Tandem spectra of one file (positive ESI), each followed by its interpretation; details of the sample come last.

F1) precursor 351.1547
m=351.1552;h=100 [C17H23N2O6+ (precursor)] m=319.1288;h=35 [C16H19N2O5+ (CH4O lost)] m=333.1467;h=21 m=291.1346;h=8 [C15H19N2O4+ (C2H4O2 lost)] m=333.1082;h=7 m=301.1186;h=7 [C16H17N2O4+ (CH6O2 lost)] m=305.0989;h=6 m=259.0959;h=6 m=215.1065;h=5 [C14H15O2+] m=334.1273;h=5
Call: Composition C17H23N2O6+; not identified further. (p = 1.00). Elutes at 2.8 min.

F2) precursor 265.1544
m=72.0814;h=100 [C4H10N+] m=265.1539;h=91 [C14H21N2O3+ (precursor)] m=166.0862;h=18 [C9H12NO2+ (C5H9NO lost)] m=247.1434;h=15 m=215.1178;h=15 [C13H15N2O+ (CH6O2 lost)] m=247.1072;h=14 m=233.1283;h=11 [C13H17N2O2+ (CH4O lost)] m=120.0810;h=8 [C8H10N+] m=206.1174;h=7 [C12H16NO2+ (C2H5NO lost)] m=219.1010;h=7
Call: Likely formula C14H20N2O3 ([M+H]+, ion C14H21N2O3+). Likely class: Carboxylic acids and derivatives. (p = 0.97). Elutes at 2.6 min.
Candidates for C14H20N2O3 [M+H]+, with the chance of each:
  12% Valylphenylalanine, CC(C)C(N)C(=O)NC(Cc1ccccc1)C(=O)O
  88% none of these

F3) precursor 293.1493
m=293.1490;h=100 [C15H21N2O4+ (precursor)] m=275.1388;h=14 [C15H19N2O3+ (H2O lost)] m=261.1232;h=10 [C14H17N2O3+ (CH4O lost)] m=275.1032;h=4 m=233.1280;h=4 m=261.0866;h=3 m=217.1336;h=3 [C13H17N2O+ (C2H4O3 lost)] m=248.1278;h=3 [C14H18NO3+ (CH3NO lost)] m=276.1221;h=2 m=247.0957;h=2
Call: Composition C15H21N2O4+; not identified further. (p = 0.99). Elutes at 2.7 min.

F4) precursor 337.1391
m=337.1393;h=100 [C16H21N2O6+ (precursor)] m=319.1295;h=26 [C16H19N2O5+ (H2O lost)] m=320.1124;h=8 m=291.1350;h=7 [C15H19N2O4+ (CH2O2 lost)] m=305.1122;h=6 m=277.1189;h=5 [C14H17N2O4+ (C2H4O2 lost)] m=319.1664;h=5 m=319.0923;h=5 m=293.1497;h=4 [C15H21N2O4+ (CO2 lost)] m=259.1076;h=4 [C14H15N2O3+ (C2H6O3 lost)]
Call: Composition C16H21N2O6+; not identified further. (p = 0.99). Elutes at 2.1 min.

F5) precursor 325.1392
m=325.1389;h=100 [C15H21N2O6+ (precursor)] m=307.1291;h=33 [C15H19N2O5+ (H2O lost)] m=279.1338;h=12 [C14H19N2O4+ (CH2O2 lost)] m=289.1187;h=9 [C15H17N2O4+ (2 H2O lost)] m=308.1124;h=8 m=293.1127;h=6 m=307.0933;h=6 m=265.1178;h=5 m=263.1386;h=4 m=262.1072;h=4 [C14H16NO4+ (CH5NO2 lost)]
Call: Composition C15H21N2O6+; not identified further. (p = 0.99). Elutes at 2.0 min.

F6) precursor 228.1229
m=228.1230;h=100 [C11H18NO4+ (precursor)] m=182.1175;h=59 [C10H16NO2+ (CH2O2 lost)] m=122.0966;h=54 [C8H12N+] m=210.1124;h=35 [C11H16NO3+ (H2O lost)] m=129.1023;h=18 m=182.0812;h=18 [C9H12NO3+ (C2H6O lost)] m=210.0760;h=17 m=168.1019;h=12 [C9H14NO2+ (C2H4O2 lost)] m=196.0967;h=11 [C10H14NO3+ (CH4O lost)] m=140.0706;h=11 [C7H10NO2+ (C4H8O2 lost)]
Call: Likely formula C11H17NO4 ([M+H]+, ion C11H18NO4+). (p = 0.88). Elutes at 2.5 min.

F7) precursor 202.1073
m=202.1070;h=100 [C9H16NO4+ (precursor)] m=128.0707;h=94 [C6H10NO2+ (C3H6O2 lost)] m=110.0604;h=62 [C6H8NO+ (C3H8O3 lost)] m=185.0809;h=48 [C9H13O4+ (NH3 lost)] m=114.0553;h=43 [C5H8NO2+ (C4H8O2 lost)] m=111.0444;h=43 [C6H7O2+ (C3H9NO2 lost)] m=149.0597;h=38 [C9H9O2+ (2 H2O + NH3 lost)] m=86.0606;h=38 [C4H8NO+] m=72.0451;h=37 [C3H6NO+] m=84.0450;h=35 [C4H6NO+]
Call: Composition C9H16NO4+; not identified further. (p = 0.97). Elutes at 2.2 min.

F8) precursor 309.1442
m=309.1442;h=100 [C15H21N2O5+ (precursor)] m=291.1339;h=29 [C15H19N2O4+ (H2O lost)] m=277.1180;h=11 [C14H17N2O4+ (CH4O lost)] m=291.0982;h=9 m=138.0913;h=7 [C8H12NO+] m=292.1174;h=7 m=249.1230;h=7 m=263.1388;h=6 [C14H19N2O3+ (CH2O2 lost)] m=246.1122;h=5 [C14H16NO3+ (CH5NO2 lost)] m=221.1280;h=5 [C12H17N2O2+ (C3H4O3 lost)]
Call: Composition C15H21N2O5+; not identified further. (p = 0.99). Elutes at 2.7 min.

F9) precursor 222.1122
m=222.1124;h=100 [C12H16NO3+ (precursor)] m=204.1019;h=44 [C12H14NO2+ (H2O lost)] m=190.0862;h=10 [C11H12NO2+ (CH4O lost)] m=176.0706;h=5 [C10H10NO2+ (C2H6O lost)] m=176.1069;h=5 [C11H14NO+ (CH2O2 lost)] m=204.1382;h=4 m=175.0627;h=3 m=204.0656;h=3 m=162.0913;h=3 [C10H12NO+ (C2H4O2 lost)] m=178.1226;h=2 [C11H16NO+ (CO2 lost)]
Call: Likely formula C12H15NO3 ([M+H]+, ion C12H16NO3+). (p = 0.91). Elutes at 2.6 min.

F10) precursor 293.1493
m=293.1490;h=100 [C15H21N2O4+ (precursor)] m=275.1389;h=18 [C15H19N2O3+ (H2O lost)] m=275.1031;h=9 m=123.0806;h=6 [C8H11O+] m=164.0742;h=5 m=261.1228;h=5 m=104.0532;h=5 m=243.1127;h=4 [C14H15N2O2+ (CH6O2 lost)] m=130.0863;h=4 [C6H12NO2+] m=247.1075;h=4 [C13H15N2O3+ (C2H6O lost)]
Call: Composition C15H21N2O4+; not identified further. (p = 0.98). Elutes at 2.3 min.

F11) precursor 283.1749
m=89.0602;h=100 [C4H9O2+ from *CCOCCO] m=133.0860;h=44 [C6H13O3+ from *CCOCCOCCO] m=283.1774;h=12 [C12H27O7+ (precursor)] m=177.1121;h=9 [C8H17O4+ from *CCOCCOCCOCCO]
Call: [M+H]+, C12H26O7, C(COCCOCCOCCO)OCCOCCO, Hexaethylene glycol [level 2]. (Organic oxygen compounds / Organooxygen compounds). Elutes at 2.3 min.

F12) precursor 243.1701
m=130.0863;h=100 [C6H12NO2+] m=86.0969;h=28 [C5H12N+] m=183.1208;h=22 m=123.0999;h=15 m=243.1696;h=12 [C12H23N2O3+ (precursor)] m=70.0658;h=8 [C4H8N+] m=122.0966;h=8 [C8H12N+] m=182.1174;h=4 [C10H16NO2+ (C2H7NO lost)] m=57.0707;h=3
Call: Likely formula C12H22N2O3 ([M+H]+, ion C12H23N2O3+). Likely class: Carboxylic acids and derivatives. (p = 0.97). Elutes at 2.8 min.
Candidates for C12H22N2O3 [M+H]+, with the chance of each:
  13% CCC(C)C(N)C(=O)N1CCCC1C(=O)OC (in silico)
  87% none of these

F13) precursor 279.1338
m=279.1335;h=100 [C14H19N2O4+ (precursor)] m=247.1074;h=44 [C13H15N2O3+ (CH4O lost)] m=219.0651;h=23 [C12H11O4+ (C2H8N2 lost)] m=163.0864;h=21 [C9H11N2O+] m=261.1229;h=16 m=111.0450;h=15 [C6H7O2+] m=203.1177;h=12 [C12H15N2O+ (C2H4O3 lost)] m=221.0443;h=10 m=261.0753;h=8 m=191.0705;h=8 [C11H11O3+ (C3H8N2O lost)]
Call: Composition C14H19N2O4+; not identified further. (p = 0.91). Elutes at 2.7 min.

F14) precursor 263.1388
m=263.1384;h=100 [C14H19N2O3+ (precursor)] m=245.1281;h=18 [C14H17N2O2+ (H2O lost)] m=213.1021;h=12 [C13H13N2O+ (CH6O2 lost)] m=231.1127;h=10 [C13H15N2O2+ (CH4O lost)] m=245.0917;h=7 m=216.1017;h=6 [C13H14NO2+ (CH5NO lost)] m=158.0964;h=6 [C11H12N+] m=201.1020;h=3 [C12H13N2O+ (C2H6O2 lost)] m=203.0809;h=2 m=217.0854;h=2
Call: Composition C14H19N2O3+; not identified further. (p = 0.99). Elutes at 2.1 min.

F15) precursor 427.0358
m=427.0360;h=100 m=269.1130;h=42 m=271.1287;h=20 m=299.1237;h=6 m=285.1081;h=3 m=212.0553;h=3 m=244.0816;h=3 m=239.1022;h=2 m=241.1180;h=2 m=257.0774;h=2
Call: Unassigned. Elutes at 2.2 min.

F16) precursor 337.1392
m=337.1394;h=100 [C16H21N2O6+ (precursor)] m=319.1298;h=14 [C16H19N2O5+ (H2O lost)] m=305.1131;h=11 [C15H17N2O5+ (CH4O lost)] m=275.1389;h=5 [C15H19N2O3+ (CH2O3 lost)] m=261.1231;h=4 [C14H17N2O3+ (C2H4O3 lost)] m=291.1351;h=4 [C15H19N2O4+ (CH2O2 lost)] m=247.1440;h=4 [C14H19N2O2+ (C2H2O4 lost)] m=320.1126;h=3 m=319.1669;h=3 m=161.1072;h=3 [C10H13N2+]
Call: Composition C16H21N2O6+; not identified further. (p = 1.00). Elutes at 2.3 min.

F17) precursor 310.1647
m=310.1643;h=100 [C16H24NO5+ (precursor)] m=88.0398;h=21 [C3H6NO2+] m=250.1435;h=13 [C14H20NO3+ (C2H4O2 lost)] m=252.1228;h=7 [C13H18NO4+ (C3H6O lost)] m=192.1018;h=7 [C11H14NO2+] m=292.1179;h=7 m=165.0910;h=6 [C10H13O2+] m=149.0961;h=5 [C10H13O+] m=208.1330;h=4 [C12H18NO2+] m=160.0756;h=4 [C10H10NO+]
Call: Composition C16H24NO5+; not identified further. (p = 1.00). Elutes at 2.5 min.

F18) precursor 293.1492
m=293.1487;h=100 [C15H21N2O4+ (precursor)] m=275.1388;h=17 [C15H19N2O3+ (H2O lost)] m=231.1490;h=12 [C14H19N2O+ (CH2O3 lost)] m=275.1028;h=6 m=249.1593;h=5 m=247.1070;h=5 m=136.0756;h=3 [C8H10NO+] m=261.1229;h=3 m=247.1433;h=3 m=233.0913;h=3
Call: Composition C15H21N2O4+; not identified further. May be an in-source fragment. (p = 0.94). Elutes at 2.2 min.

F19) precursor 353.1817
m=353.1831;h=100 [C16H25N4O5+ (precursor)] m=325.1870;h=27 [C15H25N4O4+ (CO lost)] m=335.1255;h=9 m=212.1029;h=7 [C9H14N3O3+] m=307.1768;h=6 [C15H23N4O3+ (CH2O2 lost)] m=184.1080;h=6 [C8H14N3O2+] m=167.0815;h=5 [C8H11N2O2+] m=335.1706;h=5 m=321.1082;h=3 m=307.1309;h=3
Call: Composition C16H25N4O5+; not identified further. (p = 1.00). Elutes at 2.2 min.

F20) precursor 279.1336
m=279.1331;h=100 [C14H19N2O4+ (precursor)] m=261.1232;h=15 [C14H17N2O3+ (H2O lost)] m=163.0865;h=9 [C9H11N2O+] m=247.1075;h=8 [C13H15N2O3+ (CH4O lost)] m=124.0758;h=5 [C7H10NO+] m=261.0868;h=4 m=229.0971;h=4 [C13H13N2O2+ (CH6O2 lost)] m=233.1277;h=4 m=262.1071;h=4 [C14H16NO4+ (NH3 lost)] m=235.1435;h=3
Call: Composition C14H19N2O4+; not identified further. (p = 0.95). Elutes at 2.0 min.

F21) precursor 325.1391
m=325.1395;h=100 [C15H21N2O6+ (precursor)] m=307.1294;h=37 [C15H19N2O5+ (H2O lost)] m=136.0757;h=35 [C8H10NO+] m=153.1021;h=20 [C8H13N2O+] m=278.1384;h=19 m=308.1126;h=18 m=279.1343;h=15 [C14H19N2O4+ (CH2O2 lost)] m=293.1129;h=14 m=196.0968;h=14 [C10H14NO3+] m=218.1174;h=14 [C13H16NO2+]
Call: Composition C15H21N2O6+; not identified further. (p = 0.99). Elutes at 2.4 min.

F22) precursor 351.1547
m=351.1549;h=100 [C17H23N2O6+ (precursor)] m=333.1450;h=25 [C17H21N2O5+ (H2O lost)] m=319.1290;h=14 [C16H19N2O5+ (CH4O lost)] m=333.1075;h=11 m=305.0988;h=6 m=334.1275;h=5 m=287.0897;h=5 m=301.1182;h=5 [C16H17N2O4+ (CH6O2 lost)] m=291.1354;h=5 [C15H19N2O4+ (C2H4O2 lost)] m=305.1514;h=5
Call: Composition C17H23N2O6+; not identified further. (p = 0.99). Elutes at 2.5 min.

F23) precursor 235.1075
m=175.0865;h=100 [C10H11N2O+ (C2H4O2 lost)] m=235.1074;h=54 [C12H15N2O3+ (precursor)] m=158.0600;h=28 [C10H8NO+ (C2H7NO2 lost)] m=217.0969;h=12 [C12H13N2O2+ (H2O lost)] m=130.0652;h=12 [C9H8N+] m=218.0810;h=8 [C12H12NO3+ (NH3 lost)] m=157.0760;h=7 [C10H9N2+ (C2H6O3 lost)] m=132.0444;h=6 [C8H6NO+] m=186.0549;h=4
Call: Likely formula C12H14N2O3 ([M+H]+, ion C12H15N2O3+). (p = 0.93). Elutes at 2.2 min.
Candidates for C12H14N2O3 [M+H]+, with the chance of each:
  15% COC(=O)C(N)CC1C(=O)Nc2ccccc21 (in silico)
  5% COC(=O)CC1c2ccccc2NC(=O)C1N
  5% COC(=O)C1CC2c3ccccc3NOC2N1
  5% COC(=O)C1CC2(O)c3ccccc3NC2N1
  70% none of these

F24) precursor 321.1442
m=321.1443;h=100 [C16H21N2O5+ (precursor)] m=303.1343;h=16 [C16H19N2O4+ (H2O lost)] m=289.1177;h=7 m=303.0989;h=5 m=188.1070;h=5 [C12H14NO+] m=275.1393;h=4 [C15H19N2O3+ (CH2O2 lost)] m=261.1232;h=3 [C14H17N2O3+ (C2H4O2 lost)] m=277.1541;h=3 m=277.1181;h=3 [C14H17N2O4+ (C2H4O lost)] m=275.1035;h=3 [C14H15N2O4+ (C2H6O lost)]
Call: Composition C16H21N2O5+; not identified further. (p = 0.91). Elutes at 2.5 min.

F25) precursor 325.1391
m=325.1394;h=100 [C15H21N2O6+ (precursor)] m=307.1293;h=34 [C15H19N2O5+ (H2O lost)] m=279.1340;h=10 [C14H19N2O4+ (CH2O2 lost)] m=308.1124;h=10 m=293.1131;h=9 [C14H17N2O5+ (CH4O lost)] m=265.1180;h=7 [C13H17N2O4+ (C2H4O2 lost)] m=307.0944;h=6 m=247.1078;h=6 [C13H15N2O3+ (C2H6O3 lost)] m=289.1203;h=6 m=262.1074;h=5 [C14H16NO4+ (CH5NO2 lost)]
Call: Composition C15H21N2O6+; not identified further. (p = 1.00). Elutes at 2.1 min.

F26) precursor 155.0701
m=155.0701;h=100 [C8H11O3+ (precursor)] m=109.0651;h=60 [C7H9O+ (CH2O2 lost)] m=137.0596;h=42 [C8H9O2+ (H2O lost)] m=113.0599;h=35 [C6H9O2+ (C2H2O lost)] m=81.0704;h=31 [C6H9+ (C2H2O3 lost)] m=95.0496;h=24 [C6H7O+ (C2H4O2 lost)] m=85.0653;h=23 [C5H9O+ (C3H2O2 lost)] m=113.9639;h=20 m=91.0547;h=19 [C7H7+ (CH2O2 + H2O lost)] m=127.0754;h=12 [C7H11O2+ (CO lost)]
Call: Composition C8H11O3+; not identified further. (p = 0.99). Elutes at 2.9 min.

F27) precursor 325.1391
m=325.1390;h=100 [C15H21N2O6+ (precursor)] m=307.1291;h=43 [C15H19N2O5+ (H2O lost)] m=293.1132;h=17 [C14H17N2O5+ (CH4O lost)] m=279.1342;h=13 [C14H19N2O4+ (CH2O2 lost)] m=308.1122;h=13 m=262.1072;h=9 [C14H16NO4+ (CH5NO2 lost)] m=307.1634;h=8 m=289.1191;h=8 [C15H17N2O4+ (2 H2O lost)] m=261.1232;h=8 [C14H17N2O3+ (CH2O2 + H2O lost)] m=207.1127;h=7 [C11H15N2O2+]
Call: Composition C15H21N2O6+; not identified further. (p = 1.00). Elutes at 2.2 min.

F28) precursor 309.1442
m=309.1439;h=100 [C15H21N2O5+ (precursor)] m=291.1338;h=22 [C15H19N2O4+ (H2O lost)] m=291.0981;h=10 m=292.1174;h=9 m=247.1438;h=6 [C14H19N2O2+ (CH2O3 lost)] m=277.1180;h=5 m=263.1388;h=5 [C14H19N2O3+ (CH2O2 lost)] m=249.1228;h=4 m=273.1235;h=4 [C15H17N2O3+ (2 H2O lost)] m=263.1027;h=4 [C13H15N2O4+ (C2H6O lost)]
Call: Composition C15H21N2O5+; not identified further. (p = 1.00). Elutes at 2.1 min.

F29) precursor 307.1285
m=307.1289;h=100 [C15H19N2O5+ (precursor)] m=289.1184;h=26 [C15H17N2O4+ (H2O lost)] m=257.0918;h=15 [C14H13N2O3+ (CH6O2 lost)] m=104.0265;h=14 [C7H4O+•] m=275.1022;h=11 m=110.0716;h=7 m=289.1541;h=7 m=247.1076;h=6 [C13H15N2O3+ (C2H4O2 lost)] m=263.1388;h=6 [C14H19N2O3+ (CO2 lost)] m=146.0479;h=6 [C8H6N2O+•]
Call: Composition C15H19N2O5+; not identified further. (p = 1.00). Elutes at 2.4 min.

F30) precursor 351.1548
m=351.1552;h=100 [C17H23N2O6+ (precursor)] m=333.1462;h=19 [C17H21N2O5+ (H2O lost)] m=319.1288;h=18 [C16H19N2O5+ (CH4O lost)] m=333.1084;h=9 m=291.1339;h=6 [C15H19N2O4+ (C2H4O2 lost)] m=334.1272;h=5 m=287.1257;h=5 m=305.1013;h=5 m=217.0858;h=5 [C13H13O3+] m=301.1187;h=5 [C16H17N2O4+ (CH6O2 lost)]
Call: Composition C17H23N2O6+; not identified further. (p = 1.00). Elutes at 2.7 min.

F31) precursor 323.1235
m=323.1237;h=100 [C15H19N2O6+ (precursor)] m=305.1137;h=30 [C15H17N2O5+ (H2O lost)] m=305.1494;h=17 m=277.1187;h=12 [C14H17N2O4+ (CH2O2 lost)] m=291.0975;h=8 [C14H15N2O5+ (CH4O lost)] m=291.1339;h=7 m=263.1026;h=6 [C13H15N2O4+ (C2H4O2 lost)] m=306.0970;h=6 [C15H16NO6+ (NH3 lost)] m=233.1282;h=6 [C13H17N2O2+ (C2H2O4 lost)] m=261.1231;h=5 [C14H17N2O3+ (CH2O3 lost)]
Call: Composition C15H19N2O6+; not identified further. (p = 0.99). Elutes at 2.0 min.

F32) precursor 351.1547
m=351.1546;h=100 [C17H23N2O6+ (precursor)] m=333.1455;h=21 [C17H21N2O5+ (H2O lost)] m=319.1289;h=13 [C16H19N2O5+ (CH4O lost)] m=301.1183;h=10 [C16H17N2O4+ (CH6O2 lost)] m=333.1075;h=9 m=291.1344;h=5 [C15H19N2O4+ (C2H4O2 lost)] m=273.1229;h=4 m=259.0957;h=4 m=305.1518;h=4 m=287.0887;h=4
Call: Composition C17H23N2O6+; not identified further. (p = 0.99). Elutes at 2.4 min.

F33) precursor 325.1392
m=325.1404;h=100 [C15H21N2O6+ (precursor)] m=251.1388;h=59 [C13H19N2O3+ (C2H2O3 lost)] m=310.1520;h=53 m=266.1621;h=52 m=307.1298;h=37 [C15H19N2O5+ (H2O lost)] m=293.1130;h=36 [C14H17N2O5+ (CH4O lost)] m=308.1125;h=20 m=279.1346;h=20 [C14H19N2O4+ (CH2O2 lost)] m=280.1179;h=17 [C14H18NO5+ (CH3NO lost)] m=307.1643;h=14
Call: Composition C15H21N2O6+; not identified further. (p = 0.94). Elutes at 2.8 min.

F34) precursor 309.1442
m=309.1443;h=100 [C15H21N2O5+ (precursor)] m=265.1544;h=48 [C14H21N2O3+ (CO2 lost)] m=291.0978;h=27 m=247.1439;h=26 [C14H19N2O2+ (CH2O3 lost)] m=291.1339;h=26 [C15H19N2O4+ (H2O lost)] m=230.1174;h=13 [C14H16NO2+ (CH5NO3 lost)] m=292.0814;h=11 m=277.1181;h=10 [C14H17N2O4+ (CH4O lost)] m=248.1279;h=9 [C14H18NO3+ (CH3NO2 lost)] m=202.1225;h=9 [C13H16NO+]
Call: Composition C15H21N2O5+; not identified further. (p = 1.00). Elutes at 2.5 min.

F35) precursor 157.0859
m=139.0753;h=100 [C8H11O2+ (H2O lost)] m=93.0703;h=83 [C7H9+ (CH2O2 + H2O lost)] m=97.0652;h=81 [C6H9O+ (C2H4O2 lost)] m=111.0807;h=60 [C7H11O+ (CH2O2 lost)] m=79.0548;h=40 [C6H7+ (C2H6O3 lost)] m=121.0650;h=29 [C8H9O+ (2 H2O lost)] m=157.0858;h=10 [C8H13O3+ (precursor)] m=69.0705;h=7 m=95.0860;h=5 [C7H11+ (CH2O3 lost)] m=95.0496;h=3 [C6H7O+ (C2H6O2 lost)]
Call: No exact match. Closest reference: Terrein, CC=CC1=CC(=O)C(O)C1O ([M+H]+ 155.0703), shifted by +2.0157 (+H2). (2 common, 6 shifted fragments) Formula C8H12O3, [M+H]+. The scaffold is a hypothesis. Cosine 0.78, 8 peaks. Elutes at 2.3 min.

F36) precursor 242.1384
m=242.1382;h=100 [C12H20NO4+ (precursor)] m=182.1174;h=91 [C10H16NO2+ (C2H4O2 lost)] m=224.0914;h=84 m=122.0965;h=77 [C8H12N+] m=120.0809;h=28 [C8H10N+] m=192.0654;h=26 m=196.0967;h=26 [C10H14NO3+ (C2H6O lost)] m=182.0811;h=12 [C9H12NO3+ (C3H8O lost)] m=150.0912;h=12 [C9H12NO+ (C3H8O3 lost)] m=95.0859;h=12 [C7H11+]
Call: Composition C12H20NO4+; not identified further. Another ion of the same compound would help confirm this. (p = 0.95). Elutes at 2.9 min.

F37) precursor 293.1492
m=293.1489;h=100 [C15H21N2O4+ (precursor)] m=275.1388;h=15 [C15H19N2O3+ (H2O lost)] m=206.1171;h=15 [C12H16NO2+ (C3H5NO2 lost)] m=70.0658;h=13 [C4H8N+] m=130.0863;h=11 [C6H12NO2+] m=102.0917;h=10 [C5H12NO+] m=193.1385;h=10 m=202.1072;h=9 [C9H16NO4+ (C6H5N lost)] m=275.1021;h=7 m=123.1169;h=6 [C9H15+]
Call: Composition C15H21N2O4+; not identified further. (p = 0.97). Elutes at 2.4 min.

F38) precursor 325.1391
m=325.1394;h=100 [C15H21N2O6+ (precursor)] m=307.1294;h=34 [C15H19N2O5+ (H2O lost)] m=262.1071;h=28 [C14H16NO4+ (CH5NO2 lost)] m=279.1343;h=17 [C14H19N2O4+ (CH2O2 lost)] m=293.1114;h=14 m=308.1125;h=12 m=196.0967;h=11 [C10H14NO3+] m=265.1181;h=10 [C13H17N2O4+ (C2H4O2 lost)] m=179.0701;h=10 [C10H11O3+] m=136.0757;h=9 [C8H10NO+]
Call: Composition C15H21N2O6+; not identified further. (p = 0.99). Elutes at 2.5 min.

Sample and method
Source given for the study: environmental samples
Study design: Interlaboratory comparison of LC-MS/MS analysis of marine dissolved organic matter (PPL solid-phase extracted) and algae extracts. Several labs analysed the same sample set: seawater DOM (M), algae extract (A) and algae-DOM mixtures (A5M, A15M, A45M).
Method: laboratory 9
Extract: PPL solid-phase extraction
Material: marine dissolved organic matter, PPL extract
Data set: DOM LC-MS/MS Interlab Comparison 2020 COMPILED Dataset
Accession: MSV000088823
